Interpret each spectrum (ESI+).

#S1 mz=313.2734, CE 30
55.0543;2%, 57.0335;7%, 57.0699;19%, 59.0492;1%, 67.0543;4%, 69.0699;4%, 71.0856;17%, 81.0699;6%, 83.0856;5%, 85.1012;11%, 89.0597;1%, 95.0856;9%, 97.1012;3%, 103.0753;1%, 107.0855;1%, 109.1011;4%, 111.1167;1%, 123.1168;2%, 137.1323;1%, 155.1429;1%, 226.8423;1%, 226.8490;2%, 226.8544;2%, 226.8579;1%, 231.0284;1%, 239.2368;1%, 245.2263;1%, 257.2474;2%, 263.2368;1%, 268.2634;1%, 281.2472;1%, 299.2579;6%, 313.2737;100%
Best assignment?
Ion formula C19H37O3+; adduct and structure open. May be an in-source fragment. Estimated probability 1.00.
Annotated peaks: 55.0543 = C4H7+; 57.0335 = C3H5O+; 57.0699 = C4H9+; 67.0543 = C5H7+; 69.0699 = C5H9+; 71.0856 = C5H11+; 81.0699 = C6H9+; 83.0856 = C6H11+; 85.1012 = C6H13+; 95.0856 = C7H11+; 97.1012 = C7H13+; 103.0753 = C5H11O2+; 109.1011 = C8H13+; 123.1168 = C9H15+; 137.1323 = C10H17+; 239.2368 = C16H31O+ (C3H6O2 lost); 257.2474 = C16H33O2+ (C3H4O lost); 263.2368 = C18H31O+ (CH6O2 lost); 281.2472 = C18H33O2+ (CH4O lost); 299.2579 = C18H35O3+ (CH2 lost); 313.2737 = C19H37O3+ precursor

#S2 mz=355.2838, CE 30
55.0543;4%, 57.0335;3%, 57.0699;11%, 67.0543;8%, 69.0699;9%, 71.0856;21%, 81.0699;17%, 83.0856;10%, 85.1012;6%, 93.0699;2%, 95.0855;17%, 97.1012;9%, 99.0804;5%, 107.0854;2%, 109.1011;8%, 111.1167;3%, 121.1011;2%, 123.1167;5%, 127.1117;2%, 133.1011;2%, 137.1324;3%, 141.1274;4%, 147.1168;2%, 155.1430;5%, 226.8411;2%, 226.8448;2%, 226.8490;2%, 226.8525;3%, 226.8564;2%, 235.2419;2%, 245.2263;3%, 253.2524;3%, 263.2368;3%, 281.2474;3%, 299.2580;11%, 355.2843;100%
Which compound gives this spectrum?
Ion formula C21H39O4+; adduct and structure open. Estimated probability 1.00.
Annotated peaks: 55.0543 = C4H7+; 57.0335 = C3H5O+; 57.0699 = C4H9+; 67.0543 = C5H7+; 69.0699 = C5H9+; 71.0856 = C5H11+; 81.0699 = C6H9+; 83.0856 = C6H11+; 85.1012 = C6H13+; 93.0699 = C7H9+; 95.0855 = C7H11+; 97.1012 = C7H13+; 99.0804 = C6H11O+; 107.0854 = C8H11+; 109.1011 = C8H13+; 111.1167 = C8H15+; 121.1011 = C9H13+; 123.1167 = C9H15+; 127.1117 = C8H15O+; 133.1011 = C10H13+; 137.1324 = C10H17+; 141.1274 = C9H17O+; 147.1168 = C11H15+; 155.1430 = C10H19O+; 235.2419 = C17H31+; 245.2263 = C18H29+; 253.2524 = C17H33O+; 263.2368 = C18H31O+ (C3H8O3 lost); 281.2474 = C18H33O2+ (C3H6O2 lost); 299.2580 = C18H35O3+ (C3H4O lost); 355.2843 = C21H39O4+ precursor

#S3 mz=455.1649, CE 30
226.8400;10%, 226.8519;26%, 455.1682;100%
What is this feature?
Not annotated.

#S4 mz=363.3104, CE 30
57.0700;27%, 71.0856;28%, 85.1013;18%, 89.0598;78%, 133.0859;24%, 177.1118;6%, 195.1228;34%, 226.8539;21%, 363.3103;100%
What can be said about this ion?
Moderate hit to 3,6,9,12-Tetraoxatetracosan-1-ol, C(COCCOCCCCCCCCCCCC)OCCOCCO; C20H42O5 as [M+H]+. The formula is firmer than the structure. The spectrum does not place double bonds or branches. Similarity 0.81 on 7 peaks.
Annotated peaks: 57.0700 = C4H9+; 71.0856 = C5H11+; 85.1013 = C6H13+; 195.1228 = C8H19O5+; 363.3103 = C20H43O5+ precursor

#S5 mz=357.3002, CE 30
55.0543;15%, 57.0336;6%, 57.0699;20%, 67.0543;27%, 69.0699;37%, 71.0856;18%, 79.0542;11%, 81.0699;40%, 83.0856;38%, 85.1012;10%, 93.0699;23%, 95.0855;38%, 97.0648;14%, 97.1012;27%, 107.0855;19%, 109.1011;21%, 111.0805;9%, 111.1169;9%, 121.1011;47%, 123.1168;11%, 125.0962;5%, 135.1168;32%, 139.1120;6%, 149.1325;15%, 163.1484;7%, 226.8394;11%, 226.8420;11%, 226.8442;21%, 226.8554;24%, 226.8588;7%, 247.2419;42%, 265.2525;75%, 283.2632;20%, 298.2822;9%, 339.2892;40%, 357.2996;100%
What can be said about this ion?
Lipid MG 18:1 (C21H40O4, [M+H]+); chains and positions are not fixed. Estimated probability 0.97.
Annotated peaks: 55.0543 = C4H7+; 57.0336 = C3H5O+; 57.0699 = C4H9+; 67.0543 = C5H7+; 69.0699 = C5H9+; 71.0856 = C5H11+; 79.0542 = C6H7+; 81.0699 = C6H9+; 83.0856 = C6H11+; 85.1012 = C6H13+; 93.0699 = C7H9+; 95.0855 = C7H11+; 97.0648 = C6H9O+; 97.1012 = C7H13+; 107.0855 = C8H11+; 109.1011 = C8H13+; 111.0805 = C7H11O+; 111.1169 = C8H15+; 121.1011 = C9H13+; 123.1168 = C9H15+; 125.0962 = C8H13O+; 135.1168 = C10H15+; 139.1120 = C9H15O+; 149.1325 = C11H17+; 163.1484 = C12H19+; 247.2419 = C18H31+; 265.2525 = C18H33O+ (C3H8O3 lost); 283.2632 = C18H35O2+ (C3H6O2 lost); 339.2892 = C21H39O3+ (H2O lost); 357.2996 = C21H41O4+ precursor

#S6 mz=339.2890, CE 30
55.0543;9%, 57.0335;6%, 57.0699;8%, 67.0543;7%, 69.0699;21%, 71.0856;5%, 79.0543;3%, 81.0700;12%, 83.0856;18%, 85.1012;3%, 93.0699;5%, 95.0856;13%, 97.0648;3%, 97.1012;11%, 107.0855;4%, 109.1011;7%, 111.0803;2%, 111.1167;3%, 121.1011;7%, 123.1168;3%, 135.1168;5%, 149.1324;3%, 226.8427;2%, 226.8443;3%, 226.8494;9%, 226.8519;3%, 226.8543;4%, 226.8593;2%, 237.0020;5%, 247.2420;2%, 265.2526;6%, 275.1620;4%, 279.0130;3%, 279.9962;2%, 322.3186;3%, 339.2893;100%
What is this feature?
Ion formula C21H39O3+; adduct and structure open. Class: Glycerolipids. May be an in-source fragment. Estimated probability 1.00.
Annotated peaks: 55.0543 = C4H7+; 57.0335 = C3H5O+; 57.0699 = C4H9+; 67.0543 = C5H7+; 69.0699 = C5H9+; 71.0856 = C5H11+; 79.0543 = C6H7+; 81.0700 = C6H9+; 83.0856 = C6H11+; 85.1012 = C6H13+; 93.0699 = C7H9+; 95.0856 = C7H11+; 97.0648 = C6H9O+; 97.1012 = C7H13+; 107.0855 = C8H11+; 109.1011 = C8H13+; 111.0803 = C7H11O+; 111.1167 = C8H15+; 121.1011 = C9H13+; 123.1168 = C9H15+; 135.1168 = C10H15+; 149.1324 = C11H17+; 247.2420 = C18H31+ (C3H8O3 lost); 265.2526 = C18H33O+ (C3H6O2 lost); 339.2893 = C21H39O3+ precursor

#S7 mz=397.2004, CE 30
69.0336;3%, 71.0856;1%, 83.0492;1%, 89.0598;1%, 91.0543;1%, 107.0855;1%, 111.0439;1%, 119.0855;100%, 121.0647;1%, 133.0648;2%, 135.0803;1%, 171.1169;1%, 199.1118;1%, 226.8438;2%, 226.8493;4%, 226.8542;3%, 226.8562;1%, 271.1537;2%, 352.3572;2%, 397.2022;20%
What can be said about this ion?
Ion formula C24H29O5+; adduct and structure open. Estimated probability 0.96.
Annotated peaks: 119.0855 = C9H11+; 397.2022 = C24H29O5+ precursor
Chance of each structure for C24H30O6 [M+H-H2O]+: Dimethyldibenzylidene sorbitol, Cc1ccc(C2OC3COC(c4ccc(C)c(C)c4)OC3C(C(O)CO)O2)cc1C, p=0.21; Cc1ccc(C)c(C2OC3COC(c4cc(C)ccc4C)OC3C(C(O)CO)O2)c1, p=0.07; none of these, p=0.72

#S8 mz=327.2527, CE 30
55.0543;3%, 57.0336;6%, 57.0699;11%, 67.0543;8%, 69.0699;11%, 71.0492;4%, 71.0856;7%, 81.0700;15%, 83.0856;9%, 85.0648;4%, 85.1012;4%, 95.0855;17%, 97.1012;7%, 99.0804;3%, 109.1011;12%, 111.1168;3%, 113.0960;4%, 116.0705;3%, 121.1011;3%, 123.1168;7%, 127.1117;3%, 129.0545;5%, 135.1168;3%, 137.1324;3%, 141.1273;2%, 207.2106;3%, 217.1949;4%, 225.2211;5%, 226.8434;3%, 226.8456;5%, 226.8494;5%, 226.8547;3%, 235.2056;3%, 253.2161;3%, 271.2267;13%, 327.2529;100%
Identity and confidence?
Ion formula C19H35O4+; adduct and structure open. Estimated probability 1.00.
Annotated peaks: 55.0543 = C4H7+; 57.0336 = C3H5O+; 57.0699 = C4H9+; 67.0543 = C5H7+; 69.0699 = C5H9+; 71.0492 = C4H7O+; 71.0856 = C5H11+; 81.0700 = C6H9+; 83.0856 = C6H11+; 85.0648 = C5H9O+; 85.1012 = C6H13+; 95.0855 = C7H11+; 97.1012 = C7H13+; 99.0804 = C6H11O+; 109.1011 = C8H13+; 111.1168 = C8H15+; 113.0960 = C7H13O+; 121.1011 = C9H13+; 123.1168 = C9H15+; 127.1117 = C8H15O+; 129.0545 = C6H9O3+; 135.1168 = C10H15+; 137.1324 = C10H17+; 141.1273 = C9H17O+; 207.2106 = C15H27+; 217.1949 = C16H25+; 225.2211 = C15H29O+; 235.2056 = C16H27O+ (C3H8O3 lost); 253.2161 = C16H29O2+ (C3H6O2 lost); 271.2267 = C16H31O3+ (C3H4O lost); 327.2529 = C19H35O4+ precursor

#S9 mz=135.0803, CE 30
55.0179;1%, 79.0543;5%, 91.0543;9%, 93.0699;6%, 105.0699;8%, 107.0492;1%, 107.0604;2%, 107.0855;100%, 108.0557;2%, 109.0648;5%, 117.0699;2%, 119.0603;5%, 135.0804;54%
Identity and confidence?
Ion formula C9H11O+; adduct and structure open. May be an in-source fragment. Estimated probability 1.00.
Annotated peaks: 79.0543 = C6H7+ (C3H4O lost); 91.0543 = C7H7+ (C2H4O lost); 93.0699 = C7H9+ (C2H2O lost); 105.0699 = C8H9+ (CH2O lost); 107.0855 = C8H11+ (CO lost); 109.0648 = C7H9O+ (C2H2 lost); 135.0804 = C9H11O+ precursor

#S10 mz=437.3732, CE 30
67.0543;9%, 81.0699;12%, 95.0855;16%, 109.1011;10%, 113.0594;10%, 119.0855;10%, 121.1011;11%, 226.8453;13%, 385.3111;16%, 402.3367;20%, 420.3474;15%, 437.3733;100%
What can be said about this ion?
Best ion formula, uncertain: C26H49N2O3+. Estimated probability 0.90.
Annotated peaks: 67.0543 = C5H7+; 81.0699 = C6H9+; 95.0855 = C7H11+; 109.1011 = C8H13+; 113.0594 = C6H9O2+; 119.0855 = C9H11+; 121.1011 = C9H13+; 402.3367 = C26H44NO2+ (H2O + NH3 lost); 420.3474 = C26H46NO3+ (NH3 lost); 437.3733 = C26H49N2O3+ precursor

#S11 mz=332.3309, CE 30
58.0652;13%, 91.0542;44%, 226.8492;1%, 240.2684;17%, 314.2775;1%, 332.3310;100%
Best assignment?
[M]+ of C23H42N: Benzyl-dimethyl-tetradecylammonium, CCCCCCCCCCCCCC[N+](C)(C)Cc1ccccc1, or an isomer much like it. Class: Benzene and substituted derivatives. Estimated probability 0.97.
Annotated peaks: 58.0652 = C3H8N+; 91.0542 = C7H7+; 240.2684 = C16H34N+ (C7H8 lost); 332.3310 = C23H42N+ precursor
Chance of each structure for C23H42N [M]+: Benzyl-dimethyl-tetradecylammonium, CCCCCCCCCCCCCC[N+](C)(C)Cc1ccccc1, p=0.97; none of these, p=0.03

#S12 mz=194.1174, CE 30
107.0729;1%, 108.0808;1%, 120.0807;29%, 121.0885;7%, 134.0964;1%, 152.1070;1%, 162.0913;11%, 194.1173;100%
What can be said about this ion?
Ion formula C11H16NO2+; adduct and structure open. Estimated probability 0.99.
Annotated peaks: 120.0807 = C8H10N+ (C3H6O2 lost); 121.0885 = C8H11N+•; 134.0964 = C9H12N+ (C2H4O2 lost); 162.0913 = C10H12NO+ (CH4O lost); 194.1173 = C11H16NO2+ precursor

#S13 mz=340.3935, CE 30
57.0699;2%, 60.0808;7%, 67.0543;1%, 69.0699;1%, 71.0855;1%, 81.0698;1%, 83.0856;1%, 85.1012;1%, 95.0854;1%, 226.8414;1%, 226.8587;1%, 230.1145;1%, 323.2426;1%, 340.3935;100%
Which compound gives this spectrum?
Ion formula C23H50N+; adduct and structure open. Class: Organonitrogen compounds. Estimated probability 1.00.
Annotated peaks: 57.0699 = C4H9+; 60.0808 = C3H10N+; 69.0699 = C5H9+; 71.0855 = C5H11+; 83.0856 = C6H11+; 85.1012 = C6H13+; 340.3935 = C23H50N+ precursor
Chance of each structure for C23H50N [M]+: Eicosyltrimethylammonium, CCCCCCCCCCCCCCCCCCCC[N+](C)(C)C, p=0.30; CC(C)CCCC(C)CCCC(C)CCCC(C)CC[N+](C)(C)C, p=0.04; none of these, p=0.66

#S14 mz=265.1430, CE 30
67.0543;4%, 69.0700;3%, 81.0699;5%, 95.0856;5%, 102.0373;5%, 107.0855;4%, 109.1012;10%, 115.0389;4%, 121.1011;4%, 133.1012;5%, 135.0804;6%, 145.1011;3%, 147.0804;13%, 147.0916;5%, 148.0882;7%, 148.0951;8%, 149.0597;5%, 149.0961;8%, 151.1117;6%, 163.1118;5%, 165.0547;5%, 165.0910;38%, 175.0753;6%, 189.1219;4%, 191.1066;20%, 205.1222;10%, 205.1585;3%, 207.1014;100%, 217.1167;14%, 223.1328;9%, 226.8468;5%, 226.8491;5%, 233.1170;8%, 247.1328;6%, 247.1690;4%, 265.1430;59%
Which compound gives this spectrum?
Ion formula C15H21O4+; adduct and structure open. Estimated probability 0.99.
Annotated peaks: 67.0543 = C5H7+; 81.0699 = C6H9+; 95.0856 = C7H11+; 107.0855 = C8H11+; 109.1012 = C8H13+; 133.1012 = C10H13+; 135.0804 = C9H11O+; 147.0804 = C10H11O+; 149.0597 = C9H9O2+; 149.0961 = C10H13O+; 151.1117 = C10H15O+; 163.1118 = C11H15O+; 165.0547 = C9H9O3+; 165.0910 = C10H13O2+; 175.0753 = C11H11O2+ (C4H10O2 lost); 191.1066 = C12H15O2+ (C3H6O2 lost); 205.1222 = C13H17O2+ (C2H4O2 lost); 207.1014 = C12H15O3+ (C3H6O lost); 223.1328 = C13H19O3+ (C2H2O lost); 233.1170 = C14H17O3+ (CH4O lost); 247.1328 = C15H19O3+ (H2O lost); 265.1430 = C15H21O4+ precursor

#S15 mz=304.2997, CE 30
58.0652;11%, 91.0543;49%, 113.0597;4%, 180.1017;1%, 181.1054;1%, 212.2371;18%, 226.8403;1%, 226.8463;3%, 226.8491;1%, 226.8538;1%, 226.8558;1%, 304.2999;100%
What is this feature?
[M]+ of C21H38N: Benzododecinium, CCCCCCCCCCCC[N+](C)(C)Cc1ccccc1, or an isomer much like it. Estimated probability 0.96.
Annotated peaks: 58.0652 = C3H8N+; 91.0543 = C7H7+; 212.2371 = C14H30N+ (C7H8 lost); 304.2999 = C21H38N+ precursor
Chance of each structure for C21H38N [M]+: Benzododecinium, CCCCCCCCCCCC[N+](C)(C)Cc1ccccc1, p=0.96; none of these, p=0.04

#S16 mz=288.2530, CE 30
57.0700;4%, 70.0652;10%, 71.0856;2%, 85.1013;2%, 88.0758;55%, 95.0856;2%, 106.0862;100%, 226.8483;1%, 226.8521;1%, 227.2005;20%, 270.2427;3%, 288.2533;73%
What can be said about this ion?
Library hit: Lauryl diethanolamide; C16H33NO3; [M+H]+; OCCN(CCO)C(=O)CCCCCCCCCCC. Branching and double-bond position are not determined by this spectrum. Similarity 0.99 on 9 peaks.
Annotated peaks: 57.0700 = C4H9+; 70.0652 = C4H8N+; 71.0856 = C5H11+; 85.1013 = C6H13+; 88.0758 = C4H10NO+; 95.0856 = C7H11+; 106.0862 = C4H12NO2+; 227.2005 = C14H27O2+ (C2H7NO lost); 270.2427 = C16H32NO2+ (H2O lost); 288.2533 = C16H34NO3+ precursor

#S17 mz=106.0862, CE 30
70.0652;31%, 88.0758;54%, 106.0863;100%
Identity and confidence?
Ion formula C4H12NO2+; adduct and structure open. May be an in-source fragment. Estimated probability 1.00.
Annotated peaks: 70.0652 = C4H8N+ (2 H2O lost); 88.0758 = C4H10NO+ (H2O lost); 106.0863 = C4H12NO2+ precursor

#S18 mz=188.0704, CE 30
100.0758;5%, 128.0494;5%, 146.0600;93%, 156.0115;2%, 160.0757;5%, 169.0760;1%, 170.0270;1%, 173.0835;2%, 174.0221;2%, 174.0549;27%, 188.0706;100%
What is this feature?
Ion formula C11H10NO2+; adduct and structure open. Estimated probability 1.00.
Annotated peaks: 128.0494 = C9H6N+ (C2H4O2 lost); 146.0600 = C9H8NO+ (C2H2O lost); 160.0757 = C10H10NO+ (CO lost); 174.0549 = C10H8NO2+ (CH2 lost); 188.0706 = C11H10NO2+ precursor
